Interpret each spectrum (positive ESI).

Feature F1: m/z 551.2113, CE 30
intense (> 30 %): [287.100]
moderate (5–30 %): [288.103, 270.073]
Ion formula C26H32N4NaO8+; adduct and structure open. (p = 0.99).

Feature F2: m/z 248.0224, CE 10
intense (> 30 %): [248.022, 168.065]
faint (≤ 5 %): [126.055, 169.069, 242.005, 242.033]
C8H10NO6S+; most likely C8H9NO6S as [M+H]+. No structure assigned. Class: Organic sulfuric acids and derivatives. (p = 0.96).
Possible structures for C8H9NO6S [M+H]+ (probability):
- (5-acetamido-2-hydroxyphenyl) hydrogen sulfate, CC(=O)Nc1ccc(O)c(OS(=O)(=O)O)c1: 30%
- CC(=O)Nc1ccc(OS(=O)(=O)O)c(O)c1 (in silico): 8%
- 4-(acetylamino)-3-hydroxyphenyl hydrogen sulfate, CC(=O)Nc1ccc(OS(=O)(=O)O)cc1O: 5%
- none of these: 57%

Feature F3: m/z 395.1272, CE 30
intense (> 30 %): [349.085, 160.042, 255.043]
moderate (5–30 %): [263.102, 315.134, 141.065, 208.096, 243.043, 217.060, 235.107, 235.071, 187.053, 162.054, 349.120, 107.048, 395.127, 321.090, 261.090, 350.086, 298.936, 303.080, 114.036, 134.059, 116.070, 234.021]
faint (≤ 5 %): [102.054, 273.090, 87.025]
C18H23N2O6S+; most likely C18H22N2O6S as [M+H]+. No structure assigned. (p = 0.96).

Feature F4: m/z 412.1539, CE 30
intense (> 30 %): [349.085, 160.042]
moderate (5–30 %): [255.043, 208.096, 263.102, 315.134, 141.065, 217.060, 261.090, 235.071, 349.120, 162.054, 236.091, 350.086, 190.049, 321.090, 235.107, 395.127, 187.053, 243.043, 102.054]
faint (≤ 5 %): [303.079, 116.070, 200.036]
C18H26N3O6S+; most likely C18H22N2O6S as [M+NH4]+. No structure assigned. (p = 0.93).

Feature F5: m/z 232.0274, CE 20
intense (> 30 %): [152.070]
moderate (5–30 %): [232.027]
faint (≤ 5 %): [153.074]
Paracetamol sulfate, CC(=O)Nc1ccc(OS(=O)(=O)O)cc1; C8H9NO5S, [M+H]+. No standard was run. (p = 0.91).
Possible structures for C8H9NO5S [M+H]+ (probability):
- Paracetamol sulfate, CC(=O)Nc1ccc(OS(=O)(=O)O)cc1: 91%
- none of these: 9%

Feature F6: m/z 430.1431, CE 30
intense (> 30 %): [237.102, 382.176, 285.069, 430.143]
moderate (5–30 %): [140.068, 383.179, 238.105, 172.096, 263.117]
C21H24N3O5S+; most likely C21H23N3O5S as [M+H]+. No structure assigned. (p = 0.94).
Possible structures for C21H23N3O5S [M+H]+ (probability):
- O=C(O)COCCN1CCN(C2=Nc3ccc(O)cc3S(=O)c3ccccc32)CC1 (in silico): 20%
- none of these: 80%

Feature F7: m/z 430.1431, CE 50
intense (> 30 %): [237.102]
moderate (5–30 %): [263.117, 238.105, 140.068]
C21H24N3O5S+; most likely C21H23N3O5S as [M+H]+. No structure assigned. (p = 0.93).
Possible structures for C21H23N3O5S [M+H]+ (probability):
- O=C(O)COCCN1CCN(C2=Nc3ccc(O)cc3S(=O)c3ccccc32)CC1 (in silico): 20%
- none of these: 80%

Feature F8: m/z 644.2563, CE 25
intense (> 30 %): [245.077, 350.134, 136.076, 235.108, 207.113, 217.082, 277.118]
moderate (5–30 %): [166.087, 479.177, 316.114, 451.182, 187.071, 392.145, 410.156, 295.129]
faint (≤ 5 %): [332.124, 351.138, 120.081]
C30H38N5O11+; most likely C30H37N5O11 as [M+H]+. No structure assigned. Class: Carboxylic acids and derivatives. (p = 1.00).
Possible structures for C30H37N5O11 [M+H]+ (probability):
- CC(NC(=O)C(N)Cc1ccc(O)cc1)C(=O)NC(CC(=O)O)C(=O)NC(CCC(=O)O)C(=O)NC(Cc1ccccc1)C(=O)O (in silico): 10%
- none of these: 90%

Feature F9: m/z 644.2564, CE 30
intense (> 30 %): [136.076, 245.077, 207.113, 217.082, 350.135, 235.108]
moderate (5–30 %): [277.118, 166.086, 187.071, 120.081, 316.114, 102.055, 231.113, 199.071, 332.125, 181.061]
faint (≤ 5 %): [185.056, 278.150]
C30H38N5O11+; most likely C30H37N5O11 as [M+H]+. No structure assigned. (p = 0.98).
Possible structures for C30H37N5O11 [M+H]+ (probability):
- CC(NC(=O)C(N)Cc1ccc(O)cc1)C(=O)NC(CC(=O)O)C(=O)NC(CCC(=O)O)C(=O)NC(Cc1ccccc1)C(=O)O (in silico): 10%
- none of these: 90%

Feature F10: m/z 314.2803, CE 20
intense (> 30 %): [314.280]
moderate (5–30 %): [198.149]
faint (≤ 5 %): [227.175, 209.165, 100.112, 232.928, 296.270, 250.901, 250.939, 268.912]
C17H36N3O2+; most likely C17H35N3O2 as [M+H]+. No structure assigned. (p = 0.92).
Possible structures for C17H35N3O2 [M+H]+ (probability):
- CCCCCNC(=O)CCCCC(=O)NCCCCCCN (in silico): 20%
- none of these: 80%

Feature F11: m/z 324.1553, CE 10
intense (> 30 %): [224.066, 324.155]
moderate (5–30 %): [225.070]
Ion formula C15H22N3O5+; adduct and structure open. (p = 0.96).

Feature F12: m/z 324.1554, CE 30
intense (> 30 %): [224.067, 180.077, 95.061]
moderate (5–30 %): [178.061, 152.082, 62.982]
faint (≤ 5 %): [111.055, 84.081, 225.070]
Ion formula C15H22N3O5+; adduct and structure open. (p = 0.96).

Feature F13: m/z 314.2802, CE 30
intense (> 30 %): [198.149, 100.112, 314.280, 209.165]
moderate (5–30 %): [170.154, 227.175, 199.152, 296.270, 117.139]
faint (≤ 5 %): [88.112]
C17H36N3O2+; most likely C17H35N3O2 as [M+H]+. No structure assigned. (p = 0.97).
Possible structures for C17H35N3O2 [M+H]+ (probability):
- CCCCCNC(=O)CCCCC(=O)NCCCCCCN (in silico): 20%
- none of these: 80%

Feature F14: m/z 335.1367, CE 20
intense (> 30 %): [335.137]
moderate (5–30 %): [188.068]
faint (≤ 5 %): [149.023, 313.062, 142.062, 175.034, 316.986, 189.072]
Phe-Phe, NC(Cc1ccccc1)C(=O)NC(Cc1ccccc1)C(=O)O or a close isomer (C18H20N2O3, [M+Na]+). Class: Carboxylic acids and derivatives. (p = 0.93).
Possible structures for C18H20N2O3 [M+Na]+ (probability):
- Phe-Phe, NC(Cc1ccccc1)C(=O)NC(Cc1ccccc1)C(=O)O: 93%
- none of these: 7%

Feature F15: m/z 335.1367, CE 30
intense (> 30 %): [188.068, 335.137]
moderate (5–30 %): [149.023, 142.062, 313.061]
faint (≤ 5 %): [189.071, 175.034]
Phe-Phe, NC(Cc1ccccc1)C(=O)NC(Cc1ccccc1)C(=O)O or a close isomer (C18H20N2O3, [M+Na]+). (p = 0.93).
Possible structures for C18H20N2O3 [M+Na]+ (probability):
- Phe-Phe, NC(Cc1ccccc1)C(=O)NC(Cc1ccccc1)C(=O)O: 93%
- none of these: 7%

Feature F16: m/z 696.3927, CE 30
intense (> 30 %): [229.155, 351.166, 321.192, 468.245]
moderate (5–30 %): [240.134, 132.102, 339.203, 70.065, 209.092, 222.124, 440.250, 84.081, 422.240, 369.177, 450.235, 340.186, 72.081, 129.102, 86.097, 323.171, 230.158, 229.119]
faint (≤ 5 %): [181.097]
C32H54N7O10+; most likely C32H53N7O10 as [M+H]+. No structure assigned. (p = 0.92).

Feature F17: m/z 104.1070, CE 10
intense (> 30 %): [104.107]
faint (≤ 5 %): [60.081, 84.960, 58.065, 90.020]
Ion formula C5H14NO+; adduct and structure open. Class: Organonitrogen compounds. (p = 1.00).

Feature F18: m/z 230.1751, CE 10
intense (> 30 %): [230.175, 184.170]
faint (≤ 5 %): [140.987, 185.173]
Ion formula C12H24NO3+; adduct and structure open. (p = 0.97).

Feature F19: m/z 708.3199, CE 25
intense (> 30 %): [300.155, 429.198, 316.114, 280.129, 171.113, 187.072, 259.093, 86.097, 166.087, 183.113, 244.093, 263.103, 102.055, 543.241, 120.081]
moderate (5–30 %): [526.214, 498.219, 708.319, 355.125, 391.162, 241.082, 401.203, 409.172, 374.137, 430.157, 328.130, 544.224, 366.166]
C31H46N7O12+; most likely C31H45N7O12 as [M+H]+. No structure assigned. (p = 0.99).

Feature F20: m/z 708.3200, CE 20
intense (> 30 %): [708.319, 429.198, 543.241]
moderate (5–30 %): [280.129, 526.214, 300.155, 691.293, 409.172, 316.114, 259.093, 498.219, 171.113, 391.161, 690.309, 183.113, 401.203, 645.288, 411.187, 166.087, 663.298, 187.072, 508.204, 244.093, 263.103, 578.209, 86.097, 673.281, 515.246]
C31H46N7O12+; most likely C31H45N7O12 as [M+H]+. No structure assigned. (p = 0.99).

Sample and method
Species named by the depositors: Homo sapiens
Project: Recurrent unidentified spectra of human plasma (consensus spectra)
